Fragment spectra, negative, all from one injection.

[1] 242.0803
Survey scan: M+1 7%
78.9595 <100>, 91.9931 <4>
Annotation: Composition C7H17NO6P-; not identified further. Another ion of the same compound would help confirm this. Estimated probability 0.97. RT 801 s. CE 53.
Assigned peaks: 78.9595 O3P-

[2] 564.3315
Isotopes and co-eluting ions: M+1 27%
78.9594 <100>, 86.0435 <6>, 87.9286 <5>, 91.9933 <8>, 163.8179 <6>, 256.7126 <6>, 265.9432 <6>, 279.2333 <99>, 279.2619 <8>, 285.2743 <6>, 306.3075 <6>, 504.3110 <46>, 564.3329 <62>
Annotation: [M+HCOO]- of LPC 18:2, C26H50NO7P (rule-based lipid annotation). RT 538 s. CE 53.
Assigned peaks: 564.3329 C27H51NO9P- (precursor) | 504.3110 C25H47NO7P- | 279.2333 C18H31O2- | 78.9594 O3P-

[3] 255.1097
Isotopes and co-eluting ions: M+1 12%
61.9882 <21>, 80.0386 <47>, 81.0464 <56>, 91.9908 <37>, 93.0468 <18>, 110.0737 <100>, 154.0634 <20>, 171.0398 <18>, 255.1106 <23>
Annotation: Ion formula probably C10H15N4O4-. Likely class: Carboxylic acids and derivatives. Estimated probability 0.73. RT 1030 s. CE 53.
Assigned peaks: 255.1106 C10H15N4O4- (precursor) | 154.0634 C8H10O3-• | 93.0468 C5H5N2- | 81.0464 C4H5N2- | 80.0386 C4H4N2-•

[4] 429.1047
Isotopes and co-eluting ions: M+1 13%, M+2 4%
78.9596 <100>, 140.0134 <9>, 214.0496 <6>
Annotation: Composition C10H27N2O12P2-; not identified further. Estimated probability 0.97. RT 762 s. CE 53.
Chance of each structure for C5H14NO6P [2M-H]-: glycerol-3-phosphoethanolamine, NCCOP(=O)(O)OCC(O)CO 0.30 | not listed 0.70
Assigned peaks: 214.0496 C5H13NO6P- | 78.9596 O3P-

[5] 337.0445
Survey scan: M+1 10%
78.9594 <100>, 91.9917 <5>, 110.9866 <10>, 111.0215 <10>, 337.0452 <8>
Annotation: C10H14N2O9P-; most likely C10H15N2O9P as [M-H]-. No structure assigned. Estimated probability 0.98. RT 618 s. CE 53.
Chance of each structure for C10H15N2O9P [M-H]-: COP(=O)(O)OCC1OC(n2ccc(=O)[nH]c2=O)C(O)C1O 0.48 | COP(=O)(O)OC1C(CO)OC(n2ccc(=O)[nH]c2=O)C1O 0.03 | not listed 0.49
Assigned peaks: 337.0452 C10H14N2O9P- (precursor) | 111.0215 C2H8O3P- | 78.9594 O3P-

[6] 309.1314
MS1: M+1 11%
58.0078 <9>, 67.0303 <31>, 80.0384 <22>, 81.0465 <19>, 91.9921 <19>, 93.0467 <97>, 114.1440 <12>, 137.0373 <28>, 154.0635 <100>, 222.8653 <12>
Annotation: Composition C12H17N6O4-; not identified further. Likely class: Carboxylic acids and derivatives. Another ion of the same compound would help confirm this. Estimated probability 0.98. RT 966 s. CE 53.
Assigned peaks: 154.0635 C8H10O3-• | 93.0467 C5H5N2- | 81.0465 C4H5N2- | 80.0384 C4H4N2-• | 67.0303 C3H3N2-

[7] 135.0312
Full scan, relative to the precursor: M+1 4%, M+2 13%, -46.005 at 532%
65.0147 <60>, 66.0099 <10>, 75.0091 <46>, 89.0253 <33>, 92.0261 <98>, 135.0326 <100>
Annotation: Composition C5H3N4O-; not identified further. Estimated probability 1.00. RT 628 s. CE 53.
Assigned peaks: 135.0326 C5H3N4O- (precursor) | 92.0261 C4H2N3- | 65.0147 C3HN2-

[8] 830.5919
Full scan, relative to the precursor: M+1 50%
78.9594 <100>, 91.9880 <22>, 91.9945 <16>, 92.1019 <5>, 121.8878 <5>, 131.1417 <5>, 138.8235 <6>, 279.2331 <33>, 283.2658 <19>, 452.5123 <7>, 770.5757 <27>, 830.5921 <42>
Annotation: [M+HCOO]- of PC 18:0_18:2, C44H84NO8P (rule-based lipid annotation). RT 494 s. CE 53.
Assigned peaks: 830.5921 C45H85NO10P- (precursor) | 279.2331 C18H31O2- | 78.9594 O3P-

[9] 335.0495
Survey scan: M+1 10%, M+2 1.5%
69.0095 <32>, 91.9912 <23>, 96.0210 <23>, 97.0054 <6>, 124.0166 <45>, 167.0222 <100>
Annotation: Composition C10H7N8O6-; not identified further. Estimated probability 0.95. RT 526 s. CE 53.
Assigned peaks: 97.0054 C3HN2O2- | 96.0210 C3H2N3O- | 69.0095 C2HN2O-

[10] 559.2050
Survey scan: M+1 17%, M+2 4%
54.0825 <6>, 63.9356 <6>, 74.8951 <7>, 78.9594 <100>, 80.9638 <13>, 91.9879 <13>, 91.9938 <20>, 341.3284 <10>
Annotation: Unknown. RT 807 s. CE 53.

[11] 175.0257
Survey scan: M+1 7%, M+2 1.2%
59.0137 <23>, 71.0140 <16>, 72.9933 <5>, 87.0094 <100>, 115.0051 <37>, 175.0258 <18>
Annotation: Composition C6H7O6-; not identified further. Estimated probability 0.90. RT 470 s. CE 53.
Assigned peaks: 175.0258 C6H7O6- (precursor) | 87.0094 C3H3O3- | 72.9933 C2HO3- | 71.0140 C3H3O2- | 59.0137 C2H3O2-

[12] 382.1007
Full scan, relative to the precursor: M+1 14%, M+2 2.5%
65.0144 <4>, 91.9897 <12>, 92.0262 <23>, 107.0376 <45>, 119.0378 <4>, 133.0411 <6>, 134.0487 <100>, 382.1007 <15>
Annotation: Composition C14H16N5O8-; not identified further. Likely class: Purine nucleosides. Estimated probability 1.00. RT 486 s. CE 53.
Chance of each structure for C14H17N5O8 [M-H]-: S-N6-succinyladenosine, O=C(O)CC(Nc1ncnc2c1ncn2C1OC(CO)C(O)C1O)C(=O)O 0.37 | not listed 0.63
Assigned peaks: 382.1007 C14H16N5O8- (precursor) | 134.0487 C7H6N2O-• | 133.0411 C7H5N2O- | 107.0376 C6H5NO-• | 92.0262 C4H2N3- | 65.0144 C3HN2-

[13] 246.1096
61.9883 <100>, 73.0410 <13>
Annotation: Composition C9H16N3O5-; not identified further. Estimated probability 0.98. RT 794 s. CE 53.
Assigned peaks: 73.0410 C2H5N2O-

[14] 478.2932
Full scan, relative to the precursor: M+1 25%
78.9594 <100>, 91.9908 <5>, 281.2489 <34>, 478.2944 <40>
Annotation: Lipid: LPE 18:1 (C23H46NO7P, [M-H]-). RT 467 s. CE 53.
Assigned peaks: 478.2944 C23H45NO7P- (precursor) | 281.2489 C18H33O2- | 78.9594 O3P-

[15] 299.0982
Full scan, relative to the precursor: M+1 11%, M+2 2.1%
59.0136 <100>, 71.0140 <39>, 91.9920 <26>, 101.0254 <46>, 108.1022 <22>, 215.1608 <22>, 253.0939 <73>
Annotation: Composition C10H19O10-; not identified further. Estimated probability 1.00. RT 516 s. CE 53.
Assigned peaks: 253.0939 C9H17O8- | 101.0254 C4H5O3- | 71.0140 C3H3O2- | 59.0136 C2H3O2-

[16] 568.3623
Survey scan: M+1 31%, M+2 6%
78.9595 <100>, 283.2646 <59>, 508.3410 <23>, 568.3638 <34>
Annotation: Lipid: LPC 18:0 (C26H54NO7P, [M+HCOO]-). RT 539 s. CE 53.
Assigned peaks: 568.3638 C27H55NO9P- (precursor) | 508.3410 C25H51NO7P- | 283.2646 C18H35O2- | 78.9595 O3P-

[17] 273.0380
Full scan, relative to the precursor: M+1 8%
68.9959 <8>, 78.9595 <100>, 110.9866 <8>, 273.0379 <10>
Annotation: C7H14O9P-; most likely C7H15O9P as [M-H]-. No structure assigned. Estimated probability 1.00. RT 771 s. CE 53.
Chance of each structure for C7H15O9P [M-H]-: COP(=O)(O)OC1C(O)C(O)C(O)C(O)C1O 0.48 | COP(=O)(O)OC1OC(CO)C(O)C(O)C1O 0.09 | COC1C(O)C(O)C(O)C(O)C1OP(=O)(O)O 0.04 | not listed 0.39
Assigned peaks: 273.0379 C7H14O9P- (precursor) | 78.9595 O3P-

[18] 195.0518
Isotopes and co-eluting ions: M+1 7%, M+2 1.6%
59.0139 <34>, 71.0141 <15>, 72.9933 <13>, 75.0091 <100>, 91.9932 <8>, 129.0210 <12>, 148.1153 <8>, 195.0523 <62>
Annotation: Composition C6H11O7-; not identified further. Estimated probability 0.92. RT 746 s. CE 53.
Assigned peaks: 195.0523 C6H11O7- (precursor) | 75.0091 C2H3O3- | 72.9933 C2HO3- | 71.0141 C3H3O2- | 59.0139 C2H3O2-

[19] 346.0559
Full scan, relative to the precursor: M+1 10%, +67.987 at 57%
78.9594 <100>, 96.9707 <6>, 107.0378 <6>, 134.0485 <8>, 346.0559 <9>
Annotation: C10H14N5O7P, seen as [M-H]-. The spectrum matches adenosine 5'-monophosphate, Nc1ncnc2c1ncn2C1OC(COP(=O)(O)O)C(O)C1O (MSI level 2). RT 698 s. CE 53.
Assigned peaks: 346.0559 C10H13N5O7P- (precursor) | 96.9707 H2O4P- dihydrogen phosphate | 78.9594 O3P- metaphosphate

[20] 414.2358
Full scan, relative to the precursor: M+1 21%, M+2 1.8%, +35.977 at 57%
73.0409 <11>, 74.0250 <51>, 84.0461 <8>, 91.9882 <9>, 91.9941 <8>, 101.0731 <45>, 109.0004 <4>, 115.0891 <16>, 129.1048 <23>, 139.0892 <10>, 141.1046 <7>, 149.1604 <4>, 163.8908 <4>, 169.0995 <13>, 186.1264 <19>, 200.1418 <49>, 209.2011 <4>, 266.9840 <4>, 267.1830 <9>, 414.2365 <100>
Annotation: C18H32N5O6-; most likely C18H33N5O6 as [M-H]-. No structure assigned. Estimated probability 0.94. RT 532 s. CE 53.
Chance of each structure for C18H33N5O6 [M-H]-: CCC(C)C(N)C(=O)NCC(=O)NC(C(=O)NC(C)C(=O)NCC(=O)O)C(C)C 0.15 | CC(NC(=O)C(N)C(C)C)C(=O)NC(C(=O)NC(C)C(=O)NCC(=O)O)C(C)C 0.07 | CC(C)CC(N)C(=O)NCC(=O)NC(C(=O)NC(C)C(=O)NCC(=O)O)C(C)C (in silico) 0.03 | not listed 0.75
Assigned peaks: 414.2365 C18H32N5O6- (precursor) | 267.1830 C13H23N4O2- | 101.0731 C4H9N2O- | 84.0461 C4H6NO- | 74.0250 C2H4NO2- | 73.0409 C2H5N2O-

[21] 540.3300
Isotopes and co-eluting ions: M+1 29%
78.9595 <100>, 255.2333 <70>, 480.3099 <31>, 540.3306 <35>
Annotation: lysophosphatidylcholine; LPC 16:0; C24H50NO7P; [M+HCOO]-. RT 542 s. CE 53.
Assigned peaks: 540.3306 C25H51NO9P- (precursor) | 480.3099 C23H47NO7P- | 255.2333 C16H31O2- | 78.9595 O3P-

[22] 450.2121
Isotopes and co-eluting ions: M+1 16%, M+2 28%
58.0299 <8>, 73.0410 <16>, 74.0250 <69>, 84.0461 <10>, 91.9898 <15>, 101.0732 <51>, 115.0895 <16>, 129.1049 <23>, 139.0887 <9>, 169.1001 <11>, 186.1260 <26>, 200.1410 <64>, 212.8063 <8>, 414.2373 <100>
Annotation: C18H33ClN5O6-; most likely C18H33N5O6 as [M+Cl]-. No structure assigned. Estimated probability 0.95. RT 532 s. CE 53.
Chance of each structure for C18H33N5O6 [M+Cl]-: CCC(C)C(N)C(=O)NCC(=O)NC(C(=O)NC(C)C(=O)NCC(=O)O)C(C)C 0.10 | CC(C)CC(N)C(=O)NCC(=O)NC(C(=O)NC(C)C(=O)NCC(=O)O)C(C)C (in silico) 0.08 | not listed 0.82
Assigned peaks: 414.2373 C18H32N5O6- | 200.1410 C9H18N3O2- | 139.0887 C7H11N2O- | 84.0461 C4H6NO- | 74.0250 C2H4NO2- | 73.0410 C2H5N2O- | 58.0299 C2H4NO-

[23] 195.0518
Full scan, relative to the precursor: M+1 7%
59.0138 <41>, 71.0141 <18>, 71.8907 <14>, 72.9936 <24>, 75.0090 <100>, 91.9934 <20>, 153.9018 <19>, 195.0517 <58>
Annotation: Composition C6H11O7-; not identified further. Estimated probability 0.92. RT 893 s. CE 53.
Assigned peaks: 195.0517 C6H11O7- (precursor) | 75.0090 C2H3O3- | 72.9936 C2HO3- | 71.0141 C3H3O2- | 59.0138 C2H3O2-

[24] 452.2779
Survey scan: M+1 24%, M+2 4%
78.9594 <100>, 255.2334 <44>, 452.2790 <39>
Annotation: [M-H]- of LPE 16:0, C21H44NO7P (rule-based lipid annotation). RT 470 s. CE 53.
Assigned peaks: 452.2790 C21H43NO7P- (precursor) | 255.2334 C16H31O2- | 78.9594 O3P-

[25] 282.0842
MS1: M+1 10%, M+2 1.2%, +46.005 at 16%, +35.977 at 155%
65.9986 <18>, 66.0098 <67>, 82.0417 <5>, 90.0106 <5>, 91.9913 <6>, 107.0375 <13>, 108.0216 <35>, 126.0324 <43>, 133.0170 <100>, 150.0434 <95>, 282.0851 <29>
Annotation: Putatively Guanosine (C10H13N5O5, [M-H]-): Nc1nc(=O)c2ncn(C3OC(CO)C(O)C3O)c2[nH]1. RT 535 s. CE 53.
Assigned peaks: 282.0851 C10H12N5O5- (precursor) | 150.0434 C7H6N2O2-• | 126.0324 C6H6O3-• | 108.0216 C6H4O2-• | 107.0375 C6H5NO-• | 90.0106 C4N3- | 82.0417 C3H4N3- | 65.9986 C3NO-

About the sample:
Sample origin: Mus musculus
Instrument: Thermo Q Exactive Orbitrap
Study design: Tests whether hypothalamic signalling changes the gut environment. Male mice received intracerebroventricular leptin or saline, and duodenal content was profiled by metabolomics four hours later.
Time: 4 h after injection
Treatment: vehicle (saline)
Material: duodenum intestinal content
Run details: sample source: Intestinal content; treatment group: Vehicle
Title: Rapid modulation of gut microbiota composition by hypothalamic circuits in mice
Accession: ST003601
